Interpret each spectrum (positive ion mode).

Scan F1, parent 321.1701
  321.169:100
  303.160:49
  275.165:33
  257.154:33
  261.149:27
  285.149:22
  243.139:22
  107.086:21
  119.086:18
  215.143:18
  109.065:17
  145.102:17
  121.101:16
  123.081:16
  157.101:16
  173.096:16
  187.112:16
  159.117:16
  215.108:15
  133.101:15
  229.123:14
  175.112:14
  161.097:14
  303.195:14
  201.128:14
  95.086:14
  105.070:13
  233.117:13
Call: Likely formula C18H24O5 ([M+H]+, ion C18H25O5+). Confidence 0.90. Eluted at 7.3 min.
Fragment ions: 95.086 C7H11+ | 105.070 C8H9+ | 107.086 C8H11+ | 109.065 C7H9O+ | 119.086 C9H11+ | 133.101 C10H13+ | 145.102 C11H13+ | 157.101 C12H13+ | 159.117 C12H15+ | 161.097 C11H13O+ | 173.096 C12H13O+ | 175.112 C12H15O+ | 187.112 C13H15O+ | 201.128 C14H17O+ | 215.108 C14H15O2+ | 215.143 C15H19O+ | 229.123 C15H17O2+ loss of C3H8O3 | 233.117 C14H17O3+ loss of C4H8O2 | 243.139 C16H19O2+ loss of C2H6O3 | 257.154 C17H21O2+ loss of CH2O2 + H2O | 261.149 C16H21O3+ loss of C2H4O2 | 275.165 C17H23O3+ loss of CH2O2 | 285.149 C18H21O3+ loss of 2 H2O | 303.160 C18H23O4+ loss of H2O | 321.169 C18H25O5+ (precursor)

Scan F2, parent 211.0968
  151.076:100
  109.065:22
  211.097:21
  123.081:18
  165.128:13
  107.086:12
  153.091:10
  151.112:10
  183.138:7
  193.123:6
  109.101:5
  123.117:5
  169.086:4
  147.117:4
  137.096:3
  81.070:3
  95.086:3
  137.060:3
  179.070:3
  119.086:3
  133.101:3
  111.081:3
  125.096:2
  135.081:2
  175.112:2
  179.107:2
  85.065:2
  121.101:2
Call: Likely formula C11H14O4 ([M+H]+, ion C11H15O4+). Confidence 0.76. Eluted at 7.3 min.
Fragment ions: 107.086 C8H11+ | 109.065 C7H9O+ | 109.101 C8H13+ | 123.117 C9H15+ loss of C2O4 | 151.076 C9H11O2+ loss of C2H4O2 | 153.091 C9H13O2+ loss of C2H2O2 | 169.086 C9H13O3+ loss of C2H2O | 211.097 C11H15O4+ (precursor)

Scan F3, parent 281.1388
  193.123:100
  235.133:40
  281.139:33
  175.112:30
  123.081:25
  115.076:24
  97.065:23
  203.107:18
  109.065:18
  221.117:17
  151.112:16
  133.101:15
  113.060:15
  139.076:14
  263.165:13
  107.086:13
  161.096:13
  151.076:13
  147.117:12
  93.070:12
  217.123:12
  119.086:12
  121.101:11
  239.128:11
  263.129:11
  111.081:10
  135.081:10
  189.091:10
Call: Likely formula C15H20O5 ([M+H]+, ion C15H21O5+). Confidence 0.71. Eluted at 7.3 min.
Fragment ions: 93.070 C7H9+ | 97.065 C6H9O+ | 107.086 C8H11+ | 109.065 C7H9O+ | 111.081 C7H11O+ | 113.060 C6H9O2+ | 115.076 C6H11O2+ | 119.086 C9H11+ | 133.101 C10H13+ | 135.081 C9H11O+ | 139.076 C8H11O2+ | 147.117 C11H15+ | 151.076 C9H11O2+ | 151.112 C10H15O+ | 161.096 C11H13O+ | 175.112 C12H15O+ | 189.091 C12H13O2+ loss of C3H8O3 | 193.123 C12H17O2+ loss of C3H4O3 | 203.107 C13H15O2+ loss of C2H6O3 | 217.123 C14H17O2+ loss of CH2O2 + H2O | 221.117 C13H17O3+ loss of C2H4O2 | 235.133 C14H19O3+ loss of CH2O2 | 239.128 C13H19O4+ loss of C2H2O | 263.129 C15H19O4+ loss of H2O | 281.139 C15H21O5+ (precursor)

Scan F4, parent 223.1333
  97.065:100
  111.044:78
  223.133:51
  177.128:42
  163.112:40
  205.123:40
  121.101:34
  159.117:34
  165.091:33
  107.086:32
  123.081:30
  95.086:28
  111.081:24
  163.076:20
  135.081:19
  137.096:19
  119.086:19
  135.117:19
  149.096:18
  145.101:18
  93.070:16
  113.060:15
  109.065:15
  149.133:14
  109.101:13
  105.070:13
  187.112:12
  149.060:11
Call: The ion is C13H19O3+. Confidence 1.00. Eluted at 7.4 min.
Fragment ions: 93.070 C7H9+ | 95.086 C7H11+ | 97.065 C6H9O+ | 105.070 C8H9+ | 107.086 C8H11+ | 109.065 C7H9O+ | 109.101 C8H13+ | 111.044 C6H7O2+ | 111.081 C7H11O+ | 113.060 C6H9O2+ | 119.086 C9H11+ | 135.081 C9H11O+ loss of C4H8O2 | 135.117 C10H15+ loss of C3H4O3 | 137.096 C9H13O+ loss of C4H6O2 | 145.101 C11H13+ loss of C2H6O3 | 149.060 C9H9O2+ loss of C4H10O | 149.096 C10H13O+ loss of C3H6O2 | 149.133 C11H17+ loss of C2H2O3 | 159.117 C12H15+ loss of CH2O2 + H2O | 163.076 C10H11O2+ loss of C3H8O | 163.112 C11H15O+ loss of C2H4O2 | 165.091 C10H13O2+ loss of C3H6O | 177.128 C12H17O+ loss of CH2O2 | 187.112 C13H15O+ loss of 2 H2O | 205.123 C13H17O2+ loss of H2O | 223.133 C13H19O3+ (precursor)

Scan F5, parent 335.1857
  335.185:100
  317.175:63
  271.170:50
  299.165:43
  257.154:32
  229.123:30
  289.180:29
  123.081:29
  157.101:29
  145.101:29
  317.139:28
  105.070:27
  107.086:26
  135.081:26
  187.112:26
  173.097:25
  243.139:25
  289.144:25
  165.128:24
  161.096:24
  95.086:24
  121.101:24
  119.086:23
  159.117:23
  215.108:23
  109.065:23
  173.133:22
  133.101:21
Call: The ion is C19H27O5+. Confidence 1.00. Eluted at 7.4 min.
Fragment ions: 95.086 C7H11+ | 105.070 C8H9+ | 107.086 C8H11+ | 109.065 C7H9O+ | 119.086 C9H11+ | 133.101 C10H13+ | 135.081 C9H11O+ | 145.101 C11H13+ | 157.101 C12H13+ | 159.117 C12H15+ | 161.096 C11H13O+ | 165.128 C11H17O+ | 173.097 C12H13O+ | 173.133 C13H17+ | 187.112 C13H15O+ | 215.108 C14H15O2+ | 229.123 C15H17O2+ | 243.139 C16H19O2+ loss of C3H8O3 | 257.154 C17H21O2+ loss of C2H6O3 | 271.170 C18H23O2+ loss of CH2O2 + H2O | 289.144 C17H21O4+ loss of C2H6O | 289.180 C18H25O3+ loss of CH2O2 | 299.165 C19H23O3+ loss of 2 H2O | 317.175 C19H25O4+ loss of H2O | 335.185 C19H27O5+ (precursor)

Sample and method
Source given for the study: environmental samples
Mass spectrometer: Q Exactive
Material: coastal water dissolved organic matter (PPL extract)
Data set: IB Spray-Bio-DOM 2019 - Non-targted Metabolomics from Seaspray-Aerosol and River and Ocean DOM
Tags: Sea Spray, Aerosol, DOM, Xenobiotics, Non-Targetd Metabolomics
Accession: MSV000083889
